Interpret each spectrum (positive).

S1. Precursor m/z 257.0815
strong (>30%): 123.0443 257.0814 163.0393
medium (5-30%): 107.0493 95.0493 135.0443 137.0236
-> Putatively Dihydrodaidzein (C15H12O4, [M+H]+): O=C1c2ccc(O)cc2OCC1c1ccc(O)cc1. RT 400 s.
Annotated peaks: 95.0493: C6H7O+ (*c1ccc(O)cc1) | 107.0493: C7H7O+ | 123.0443: C7H7O2+ | 135.0443: C8H7O2+ | 137.0236: C7H5O3+ | 163.0393: C9H7O3+ (*C1COc2cc(O)ccc2C1=O) | 257.0814: precursor

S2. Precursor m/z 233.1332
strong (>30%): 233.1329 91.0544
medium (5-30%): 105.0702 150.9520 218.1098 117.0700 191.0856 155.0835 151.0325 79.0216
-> Composition C18H17+; not identified further. RT 418 s.
Annotated peaks: 91.0544: C7H7+ | 105.0702: C8H9+ | 117.0700: C9H9+ | 191.0856: C15H11+ | 218.1098: C17H14+• | 233.1329: precursor

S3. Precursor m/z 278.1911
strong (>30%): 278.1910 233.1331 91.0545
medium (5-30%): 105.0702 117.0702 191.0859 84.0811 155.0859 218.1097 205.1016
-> C20H23N, seen as [M+H]+. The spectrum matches Amitriptyline, CN(C)CCC=C1c2ccccc2CCc2ccccc21 (MSI level 2). Class: Benzenoids > Dibenzocycloheptenes. RT 422 s.
Annotated peaks: 84.0811: C5H10N+ | 91.0545: C7H7+ benzyl/tropylium | 105.0702: C8H9+ | 117.0702: C9H9+ | 155.0859: C12H11+ | 191.0859: C15H11+ | 205.1016: C16H13+ (*C=C1c2ccccc2CCc2ccccc21) | 218.1097: C17H14+• | 233.1331: C18H17+ | 278.1910: precursor

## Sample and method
MS platform: Q Exactive
Preparation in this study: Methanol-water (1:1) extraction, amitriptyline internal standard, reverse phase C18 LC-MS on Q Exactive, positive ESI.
Treatment: reference chemical mix
Run type: medium control
Time: 24 h
Extract: methanol-water (1:1)
Medium: diluted BHI
Method: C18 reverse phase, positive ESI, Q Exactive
Setting: anaerobic
Project: Bacteroides thetaiotaomicron
Tags: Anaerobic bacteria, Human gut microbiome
